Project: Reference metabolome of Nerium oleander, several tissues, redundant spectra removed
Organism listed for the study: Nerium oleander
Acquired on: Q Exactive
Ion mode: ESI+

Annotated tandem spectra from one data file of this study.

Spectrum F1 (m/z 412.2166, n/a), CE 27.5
[57.0342,44.7] C3H5O+
[61.0290,16.9] C2H5O2+
[69.0340,37.5] C4H5O+
[71.0494,6.6] C4H7O+
[73.0289,78.4] C3H5O2+
[83.0859,7.3]
[85.0288,100.0] C4H5O2+
[97.0285,51.8] C5H5O2+
[109.0285,9.4] C6H5O2+
[115.0388,26.7] C5H7O3+
[127.0389,20.6] C6H7O3+
[133.0492,8.2]
[145.0494,28.7]
[163.0597,6.9]
Annotation: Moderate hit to 3-Hexenylvicianoside, CCC=CCCOC1OC(COC2OCC(O)C(O)C2O)C(O)C(O)C1O; C17H30O10 as [M+NH4]+. The formula is firmer than the structure. (Fatty Acyls)

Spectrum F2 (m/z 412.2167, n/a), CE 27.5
[57.0342,16.1] C3H5O+
[61.0290,14.4] C2H5O2+
[69.0340,34.2] C4H5O+
[73.0289,76.1] C3H5O2+
[81.0337,7.6] C5H5O+
[85.0287,100.0] C4H5O2+
[97.0285,47.7] C5H5O2+
[109.0285,11.0] C6H5O2+
[115.0390,22.5] C5H7O3+
[127.0386,23.3] C6H7O3+
[133.0491,21.0] C5H9O4+
[145.0491,24.8] C6H9O4+
[163.0595,15.2] C6H11O5+
[259.0812,7.4]
Annotation: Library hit: 3-Hexenylvicianoside; C17H30O10; [M+NH4]+; C1(O)C(O)COC(OCC2OC(OCCC=CCC)C(O)C(O)C2O)C1O. Isomers are not excluded. (Lipids and lipid-like molecules / Fatty Acyls)

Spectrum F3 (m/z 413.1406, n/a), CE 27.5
[55.0550,7.0]
[69.0704,5.3]
[83.0859,12.1]
[85.0288,6.1] C4H5O2+
[101.0962,5.7]
[119.1065,4.0]
[120.0653,5.0] C4H10NO3+
[136.0614,100.0] C5H6N5+
[162.0405,57.7] C6H4N5O+
[281.0983,28.4]
[413.1404,10.8] C15H21N6O8+ precursor
Annotation: [M+H]+ of C15H20N6O8. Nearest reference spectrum N6-Threonylcarbamoyladenosine, n1cnc2c(ncn2C2OC(CO)C(O)C2O)c1NC(=O)NC(C(=O)O)C(C)O; the fit is partial, so an isomer is as likely. Belongs to Purine nucleosides.

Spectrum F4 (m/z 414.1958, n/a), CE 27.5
[57.0342,58.1] C3H5O+
[61.0290,20.0] C2H5O2+
[69.0340,61.9] C4H5O+
[73.0289,100.0] C3H5O2+
[73.0651,9.6] C4H9O+
[85.0287,87.6] C4H5O2+
[87.0443,19.6] C4H7O2+
[97.0285,72.8] C5H5O2+
[115.0389,48.4] C5H7O3+
[127.0387,20.1] C6H7O3+
[133.0491,21.4] C5H9O4+
[145.0491,23.0] C6H9O4+
[163.0384,7.1] C9H7O3+
[163.0592,7.5] C6H11O5+
Annotation: Likely formula C16H28O11 ([M+NH4]+, ion C16H32NO11+). Class: Fatty Acyls.
Structure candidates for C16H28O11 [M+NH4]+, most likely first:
  CC(C)CC(=O)OC1OC(COC2OCC(O)C(O)C2O)C(O)C(O)C1O (in silico) (0.13)
  CCC(C)C(=O)OC1OC(COC2OCC(O)C(O)C2O)C(O)C(O)C1O (0.06)
  not listed (0.81)

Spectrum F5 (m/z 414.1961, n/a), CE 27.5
[57.0342,8.8] C3H5O+
[69.0341,9.4] C4H5O+
[73.0289,17.4] C3H5O2+
[85.0288,14.4] C4H5O2+
[85.0652,100.0] C5H9O+
[97.0285,12.2] C5H5O2+
[103.0755,18.0] C5H11O2+
[115.0388,5.1] C5H7O3+
Annotation: Likely formula C16H28O11 ([M+NH4]+, ion C16H32NO11+).
Structure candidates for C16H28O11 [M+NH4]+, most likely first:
  CC(=O)CC(C)OC1OC(COC2OCC(O)C(O)C2O)C(O)C(O)C1O (in silico) (0.13)
  CCC(C)C(=O)OC1OC(COC2OCC(O)C(O)C2O)C(O)C(O)C1O (0.05)
  not listed (0.82)

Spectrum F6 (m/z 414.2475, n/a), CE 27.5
[71.0496,16.2] C4H7O+
[81.0703,4.6] C6H9+
[85.0287,5.8] C4H5O2+
[105.0699,56.4] C8H9+
[107.0857,13.7] C8H11+
[119.0853,22.8] C9H11+
[131.0853,5.2] C10H11+
[133.1012,5.5] C10H13+
[142.0775,4.4]
[143.0850,31.8] C11H11+
[145.1008,25.6] C11H13+
[157.1008,29.7] C12H13+
[199.1476,64.3] C15H19+
[217.1581,100.0] C15H21O+ (loss of C6H15NO6)
Annotation: Likely formula C21H32O7 ([M+NH4]+, ion C21H36NO7+).

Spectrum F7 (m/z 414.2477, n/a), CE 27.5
[71.0497,16.6] C4H7O+
[81.0702,6.1] C6H9+
[85.0288,6.0] C4H5O2+
[105.0700,61.2] C8H9+
[107.0856,13.8] C8H11+
[119.0854,26.0] C9H11+
[131.0854,5.0] C10H11+
[142.0775,6.2]
[143.0853,39.1] C11H11+
[145.1007,28.0] C11H13+
[157.1008,34.1] C12H13+
[159.1166,5.0] C12H15+
[199.1477,76.3] C15H19+
[217.1581,100.0] C15H21O+ (loss of C6H15NO6)
Annotation: Likely formula C21H32O7 ([M+NH4]+, ion C21H36NO7+).

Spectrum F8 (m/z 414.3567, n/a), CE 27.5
[55.0549,46.3] C4H7+
[57.0706,28.6] C4H9+
[69.0704,55.6] C5H9+
[71.0861,10.9] C5H11+
[81.0702,10.8] C6H9+
[83.0859,40.9] C6H11+
[85.1014,5.5] C6H13+
[95.0858,5.7] C7H11+
[97.1012,34.4] C7H13+
[102.0549,17.4] C4H8NO2+
[104.0707,100.0] C4H10NO2+
[107.0856,4.9] C8H11+
[111.1169,11.1] C8H15+
[396.3444,23.0]
Annotation: Composition C24H48NO4+; not identified further. Class: Carboxylic acids and derivatives.

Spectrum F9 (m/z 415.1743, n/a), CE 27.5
[91.0545,16.2] C7H7+
[137.0593,100.0] C8H9O2+
[151.0747,13.2] C9H11O2+
[161.0594,19.0] C10H9O2+
[182.0719,13.3] C13H10O+•
[185.0953,20.2] C13H13O+
[197.0956,20.0] C14H13O+
[198.0668,34.5] C13H10O2+•
[199.0747,15.9] C13H11O2+
[213.0903,39.4] C14H13O2+
[225.0905,19.3] C15H13O2+ (loss of C8H14O5)
[243.1006,26.9] C15H15O3+ (loss of C8H12O4)
[273.1114,68.6] C16H17O4+ (loss of C7H10O3)
[397.1631,89.0] C23H25O6+ (loss of H2O)
Annotation: Composition C23H27O7+; not identified further.

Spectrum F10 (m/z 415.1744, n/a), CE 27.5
[91.0545,12.3] C7H7+
[137.0594,100.0] C8H9O2+
[161.0592,17.1] C10H9O2+
[185.0958,15.3] C13H13O+
[197.0955,15.0] C14H13O+
[198.0670,24.8] C13H10O2+•
[199.0748,14.4] C13H11O2+
[213.0904,34.7] C14H13O2+
[225.0903,14.6] C15H13O2+ (loss of C8H14O5)
[243.1008,26.2] C15H15O3+ (loss of C8H12O4)
[273.1115,66.5] C16H17O4+ (loss of C7H10O3)
[307.0960,12.1]
[354.1440,14.1]
[397.1633,82.8] C23H25O6+ (loss of H2O)
Annotation: Composition C23H27O7+; not identified further.

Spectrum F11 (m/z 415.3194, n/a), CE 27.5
[81.0702,28.2] C6H9+
[93.0700,29.5] C7H9+
[95.0858,49.8] C7H11+
[105.0695,19.5] C8H9+
[107.0856,100.0] C8H11+
[119.0853,50.5] C9H11+
[121.1009,30.2] C9H13+
[133.1008,18.4] C10H13+
[137.1320,19.2] C10H17+
[145.1007,16.8] C11H13+
[161.1314,19.7] C12H17+
[163.1476,18.1] C12H19+
[187.1475,18.3] C14H19+
[369.3133,33.2]
Annotation: Composition C27H43O3+; not identified further.
Structure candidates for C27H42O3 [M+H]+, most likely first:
  CC1CCC2(C(=O)O)CCC3(C)C(CCC4C5(C)CCC(=O)C(C)C5CCC43C)C12 (0.05)
  CC(=O)C1CCC2(C(=O)O)CCC3C(CCC4C5(C)CCCC(C)C5CCC34C)C12 (0.03)
  CC1CCCC2(C(=O)O)CCC3C(CCC4C5(C)CCC(=O)C(C)C5CCC34C)C12 (0.03)
  not listed (0.89)

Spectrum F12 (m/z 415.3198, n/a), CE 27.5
[69.0704,49.1] C5H9+
[81.0703,53.3] C6H9+
[85.0651,75.6]
[93.0701,76.6] C7H9+
[95.0857,89.2] C7H11+
[105.0701,47.8] C8H9+
[107.0856,100.0] C8H11+
[109.1013,46.3] C8H13+
[119.0854,63.7] C9H11+
[121.1010,83.7] C9H13+
[133.1009,45.2] C10H13+
[135.1164,72.5] C10H15+
[369.3140,56.2] C26H41O+ (loss of CH2O2)
[415.3190,47.4] C27H43O3+ precursor
Annotation: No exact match. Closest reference: Ursolic acid, CC1CCC2(C(=O)O)CCC3(C)C(=CCC4C5(C)CCC(O)C(C)(C)C5CCC43C)C2C1C ([M+H]+ 457.3676), shifted by -42.0470 (-C3H6). Formula C27H42O3, [M+H]+. The formula is firmer than the structure.

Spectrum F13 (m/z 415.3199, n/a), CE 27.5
[69.0704,55.7] C5H9+
[81.0704,50.5] C6H9+
[85.0652,77.1]
[93.0700,83.8] C7H9+
[95.0857,91.0] C7H11+
[105.0700,79.3] C8H9+
[107.0857,100.0] C8H11+
[109.1013,50.3] C8H13+
[119.0855,63.7] C9H11+
[121.1010,81.3] C9H13+
[135.1167,74.5] C10H15+
[147.1165,51.0] C11H15+
[369.3144,62.0] C26H41O+ (loss of CH2O2)
[415.3200,50.4] C27H43O3+ precursor
Annotation: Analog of Ursolic acid (CC1CCC2(C(=O)O)CCC3(C)C(=CCC4C5(C)CCC(O)C(C)(C)C5CCC43C)C2C1C); mass difference -42.0470, -C3H6. That gives C27H42O3 ([M+H]+). The scaffold is a hypothesis.

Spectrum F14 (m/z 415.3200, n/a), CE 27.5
[69.0705,46.0] C5H9+
[81.0703,46.9] C6H9+
[85.0651,68.0]
[93.0701,78.5] C7H9+
[95.0856,90.0] C7H11+
[105.0699,82.4] C8H9+
[107.0856,100.0] C8H11+
[109.1012,47.9] C8H13+
[119.0853,68.3] C9H11+
[121.1010,70.8] C9H13+
[133.1010,46.3] C10H13+
[135.1163,54.5] C10H15+
[147.1164,46.6] C11H15+
[369.3138,47.9] C26H41O+ (loss of CH2O2)
Annotation: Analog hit: Asiatic Acid | CC1CCC2(C(=O)O)CCC3(C)C(=CCC4C5(C)CC(O)C(O)C(C)(CO)C5CCC43C)C2C1C | [M+H-H2O]+ | delta -56.0262 | -C3H4O. That gives C27H43O3+. The formula is firmer than the structure.

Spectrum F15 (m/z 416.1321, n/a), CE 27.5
[69.0704,8.0] C5H9+
[70.0657,4.0] C4H8N+
[97.0286,6.8] C5H5O2+
[136.0614,100.0] C5H6N5+
[148.0614,26.3] C6H6N5+
[204.1238,36.1] C10H14N5+
[416.1322,8.1] C15H23N5O7P+ precursor
Annotation: Likely formula C15H22N5O7P ([M+H]+, ion C15H23N5O7P+). Class: Purine nucleotides.
Structure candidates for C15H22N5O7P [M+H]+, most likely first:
  CC(C)=CCNc1ncnc2c1ncn2C1OC(CO)C(OP(=O)(O)O)C1O (in silico) (0.13)
  CC(C)=CCNc1ncnc2c1ncn2C1OC(CO)C(O)C1OP(=O)(O)O (in silico) (0.03)
  not listed (0.84)

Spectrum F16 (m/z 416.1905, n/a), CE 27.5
[93.0701,4.4] C7H9+
[121.0646,100.0] C8H9O+
[138.0910,15.5]
[152.0562,4.2] C4H10NO5+
Annotation: Ion C19H30NO9+; neutral C19H26O9, RDBE 7; structure open.

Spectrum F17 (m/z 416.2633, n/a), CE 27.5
[55.0550,33.0] C4H7+
[71.0497,48.2] C4H7O+
[81.0702,36.1] C6H9+
[85.0287,39.8] C4H5O2+
[93.0701,23.1] C7H9+
[105.0700,60.6] C8H9+
[107.0856,27.0] C8H11+
[119.0854,42.5] C9H11+
[127.1115,47.9] C8H15O+
[143.1064,24.5] C8H15O2+
[145.1009,100.0] C11H13+
[147.1165,39.0] C11H15+
[201.1634,32.3] C15H21+
[219.1737,61.0] C15H23O+ (loss of C6H15NO6)
Annotation: Likely formula C21H34O7 ([M+NH4]+, ion C21H38NO7+).

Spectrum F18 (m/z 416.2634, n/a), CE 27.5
[81.0703,64.4] C6H9+
[93.0701,62.3] C7H9+
[95.0858,64.6] C7H11+
[105.0700,67.3] C8H9+
[107.0856,75.0] C8H11+
[119.0854,61.0] C9H11+
[121.1009,49.1] C9H13+
[131.0852,40.2] C10H11+
[133.1008,37.6] C10H13+
[145.1008,92.4] C11H13+
[159.1164,52.2] C12H15+
[167.0698,49.5] C9H11O3+
[201.1632,76.6] C15H21+
[219.1736,100.0] C15H23O+ (loss of C6H15NO6)
Annotation: Likely formula C21H34O7 ([M+NH4]+, ion C21H38NO7+).

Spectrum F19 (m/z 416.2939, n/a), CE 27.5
[91.0545,8.7] C7H7+
[198.1272,6.9] C14H16N+
[203.1425,28.0] C14H19O+
[219.1736,100.0] C15H23O+ (loss of C14H15N)
Annotation: Ion C29H38NO+; neutral C29H37NO, RDBE 12; structure open.

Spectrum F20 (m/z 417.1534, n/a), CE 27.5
[81.0702,7.0] C6H9+
[93.0701,6.1] C7H9+
[105.0699,7.1] C8H9+
[117.0698,8.0] C9H9+
[119.0854,4.4] C9H11+
[123.0439,8.8] C7H7O2+
[133.1008,6.0] C10H13+
[145.0644,11.3] C10H9O+
[155.0599,4.6]
[167.0697,100.0] C9H11O3+
[173.0591,14.7] C11H9O2+
[181.0489,18.2] C9H9O4+
[387.1425,7.1] C21H23O7+ (loss of CH2O)
[417.1533,20.7] C22H25O8+ precursor
Annotation: Composition C22H25O8+; not identified further.
Structure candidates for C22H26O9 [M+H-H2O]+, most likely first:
  Ciwujiatone, COc1cc(C(=O)C2COC(c3cc(OC)c(O)c(OC)c3)C2CO)cc(OC)c1O (0.34)
  not listed (0.66)

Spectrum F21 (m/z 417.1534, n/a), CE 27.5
[79.0546,5.9] C6H7+
[93.0700,8.8] C7H9+
[103.0543,8.6] C8H7+
[107.0492,6.1] C7H7O+
[117.0697,8.1] C9H9+
[123.0438,10.1] C7H7O2+
[145.0644,12.8] C10H9O+
[163.0747,6.2] C10H11O2+
[167.0697,100.0] C9H11O3+
[173.0591,15.1] C11H9O2+
[181.0488,43.2] C9H9O4+
[191.0697,13.5] C11H11O3+
[387.1426,7.1] C21H23O7+ (loss of CH2O)
[417.1531,21.3] C22H25O8+ precursor
Annotation: Composition C22H25O8+; not identified further.

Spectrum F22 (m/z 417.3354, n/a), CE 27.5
[81.0702,62.4] C6H9+
[93.0701,69.4] C7H9+
[95.0858,75.0] C7H11+
[105.0699,72.1] C8H9+
[107.0855,99.3] C8H11+
[119.0854,84.8] C9H11+
[121.1009,52.1] C9H13+
[133.1009,68.3] C10H13+
[135.1163,96.8] C10H15+
[145.1007,49.4] C11H13+
[147.1161,57.2] C11H15+
[189.1633,74.5] C14H21+
[207.1735,100.0] C14H23O+
[381.3139,55.1] C27H41O+ (loss of 2 H2O)
Annotation: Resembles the [M+H-H2O]+ spectrum of Panaxatriol (CC1(C)CCCC(C)(C2CCC3(C)C2C(O)CC2C4(C)CCC(O)C(C)(C)C4C(O)CC23C)O1, m/z 459.3833); the precursor differs by -C3H6. Ion formula C27H45O3+. Treat the relationship as a lead only.

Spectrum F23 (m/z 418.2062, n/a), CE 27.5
[103.0543,4.7] C8H7+
[120.0806,100.0]
[166.0858,23.5] C9H12NO2+
Annotation: The ion is best explained as C19H32NO9+.

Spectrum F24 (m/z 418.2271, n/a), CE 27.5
[69.0340,5.4] C4H5O+
[85.0287,17.5] C4H5O2+
[89.0600,100.0] C4H9O2+
[97.0284,5.2] C5H5O2+
[107.0702,4.9] C4H11O3+
[133.0855,32.7] C6H13O3+
[239.1480,82.0] C10H23O6+ (loss of C6H13NO5)
Annotation: Likely formula C16H32O11 ([M+NH4]+, ion C16H36NO11+). Class: Organooxygen compounds.
Structure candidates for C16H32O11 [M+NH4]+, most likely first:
  OCCOCCOCCOCCOCCOC1OC(CO)C(O)C(O)C1O (in silico) (0.20)
  not listed (0.80)

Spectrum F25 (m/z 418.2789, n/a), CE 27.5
[79.0546,18.6] C6H7+
[81.0703,56.4] C6H9+
[85.0288,21.3] C4H5O2+
[93.0701,45.0] C7H9+
[95.0857,62.0] C7H11+
[105.0701,58.2] C8H9+
[107.0857,56.4] C8H11+
[109.1013,44.6] C8H13+
[119.0855,37.9] C9H11+
[121.1011,19.0] C9H13+
[133.1009,29.7] C10H13+
[147.1166,45.2] C11H15+
[167.0697,23.8] C9H11O3+
[203.1789,100.0] C15H23+
Annotation: Likely formula C21H36O7 ([M+NH4]+, ion C21H40NO7+). Class: Prenol lipids.

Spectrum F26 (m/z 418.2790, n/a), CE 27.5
[67.0548,15.5] C5H7+
[81.0702,45.8] C6H9+
[93.0701,22.9] C7H9+
[95.0857,59.4] C7H11+
[105.0700,48.7] C8H9+
[107.0856,39.1] C8H11+
[109.1012,43.5] C8H13+
[119.0854,58.9] C9H11+
[121.1010,24.9] C9H13+
[133.1009,50.1] C10H13+
[135.1164,12.6] C10H15+
[147.1165,53.4] C11H15+
[161.1319,18.0] C12H17+
[203.1789,100.0] C15H23+
Annotation: Likely formula C21H36O7 ([M+NH4]+, ion C21H40NO7+). Class: Prenol lipids.

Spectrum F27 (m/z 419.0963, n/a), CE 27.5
[137.0230,24.7] C7H5O3+
[272.0656,13.3]
[299.0539,77.3] C16H11O6+ (loss of C4H8O4)
[300.0618,56.0] C16H12O6+•
[311.0544,22.1] C17H11O6+ (loss of C3H8O4)
[313.0692,52.3] C17H13O6+ (loss of C3H6O4)
[325.0691,14.6]
[327.0861,13.9]
[329.0643,82.5] C17H13O7+ (loss of C3H6O3)
[337.0699,15.1] C19H13O6+ (loss of CH6O4)
[353.0641,39.9] C19H13O7+ (loss of CH6O3)
[383.0745,71.2] C20H15O8+ (loss of 2 H2O)
[401.0856,28.0]
[419.0962,100.0] C20H19O10+ precursor
Annotation: Level 3: related to the [M+H]+ ion of Orientin, O=c1cc(-c2ccc(O)c(O)c2)oc2c(C3OC(CO)C(O)C(O)C3O)c(O)cc(O)c12, with -CH2O (-30.0106 Da). Likely C20H18O10, observed as [M+H]+. Treat the relationship as a lead only.

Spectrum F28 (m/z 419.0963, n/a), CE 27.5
[177.0901,6.4]
[287.0539,100.0] C15H11O6+ (loss of C5H8O4)
Annotation: Level 2: Kaempferol-3-O-arabinoside | C20H18O10 | [M+H]+ | O=c1c(OC2OCC(O)C(O)C2O)c(-c2ccc(O)cc2)oc2cc(O)cc(O)c12 The isomer Juglanin (O=c1c(OC2OC(CO)C(O)C2O)c(-c2ccc(O)cc2)oc2cc(O)cc(O)c12) fits about as well. Class: Phenylpropanoids and polyketides / Flavonoids.

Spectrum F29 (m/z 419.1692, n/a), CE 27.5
[95.0493,43.1] C6H7O+
[159.0799,31.0] C11H11O+
[167.0698,33.7] C9H11O3+
[170.0720,60.0] C12H10O+•
[183.0645,38.3] C9H11O4+
[187.0745,31.8] C12H11O2+
[203.0694,29.8] C12H11O3+
[217.0853,43.7] C13H13O3+
[218.0927,30.1] C13H14O3+•
[219.1011,46.1] C13H15O3+
[231.1009,53.8] C14H15O3+ (loss of C8H12O5)
[299.0544,44.8]
[383.0738,32.3]
[401.1578,100.0] C22H25O7+ (loss of H2O)
Annotation: Likely formula C22H26O8 ([M+H]+, ion C22H27O8+).
Structure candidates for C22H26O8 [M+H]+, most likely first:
  syringaresinol, COc1cc(C2OCC3C(c4cc(OC)c(O)c(OC)c4)OCC23)cc(OC)c1O (0.17)
  COc1cc2c(c(OC)c1O)C1c3c(cc(OC)c(O)c3OC)OCC(C2)C1CO (0.09)
  COc1cc2c(c(OC)c1O)OCC1Cc3cc(OC)c(O)c(OC)c3C2C1CO (0.07)
  not listed (0.67)

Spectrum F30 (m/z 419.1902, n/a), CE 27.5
[69.0340,32.2] C4H5O+
[71.0496,50.0] C4H7O+
[81.0702,72.8] C6H9+
[85.0287,54.9] C4H5O2+
[87.0080,27.5] C3H3O3+
[93.0701,46.1] C7H9+
[95.0857,25.7] C7H11+
[97.0286,24.0] C5H5O2+
[105.0702,23.0] C8H9+
[107.0856,45.0] C8H11+
[119.0854,39.4] C9H11+
[135.1165,60.7] C10H15+
[153.1270,100.0] C10H17O+
[221.1893,26.7] C15H25O+ (loss of C4H6O9)
Annotation: Likely formula C19H30O10 ([M+H]+, ion C19H31O10+).

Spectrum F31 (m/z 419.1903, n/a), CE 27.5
[69.0341,5.4] C4H5O+
[69.0705,5.9] C5H9+
[71.0497,36.3] C4H7O+
[73.0652,9.9] C4H9O+
[79.0546,9.0] C6H7+
[81.0703,52.5] C6H9+
[85.0287,10.3] C4H5O2+
[87.0079,7.0] C3H3O3+
[93.0701,23.5] C7H9+
[107.0857,24.5] C8H11+
[135.1165,40.5] C10H15+
[153.1270,100.0] C10H17O+
[167.0701,6.1] C9H11O3+
[299.0549,5.4]
Annotation: Likely formula C19H30O10 ([M+H]+, ion C19H31O10+).

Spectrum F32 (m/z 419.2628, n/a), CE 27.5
[71.0496,18.8] C4H7O+
[79.0546,23.3] C6H7+
[81.0703,100.0] C6H9+
[93.0701,30.8] C7H9+
[95.0858,24.3] C7H11+
[105.0700,21.2] C8H9+
[107.0856,60.2] C8H11+
[109.1013,22.6] C8H13+
[119.0854,27.0] C9H11+
[133.1007,30.4] C10H13+
[135.1164,91.8] C10H15+
[143.1063,17.7] C8H15O2+
[203.1789,33.6] C15H23+
[221.1893,28.9] C15H25O+ (loss of C6H14O7)
Annotation: Likely formula C21H38O8 ([M+H]+, ion C21H39O8+).

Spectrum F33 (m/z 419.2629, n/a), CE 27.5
[71.0497,28.4] C4H7O+
[79.0546,22.6] C6H7+
[81.0703,100.0] C6H9+
[85.0288,12.5] C4H5O2+
[93.0701,36.5] C7H9+
[95.0857,19.5] C7H11+
[105.0699,20.5] C8H9+
[107.0856,50.9] C8H11+
[109.1013,21.3] C8H13+
[119.0854,36.6] C9H11+
[133.1008,22.8] C10H13+
[135.1165,73.0] C10H15+
[153.1269,46.6] C10H17O+
[203.1790,18.8] C15H23+
Annotation: Likely formula C21H38O8 ([M+H]+, ion C21H39O8+).
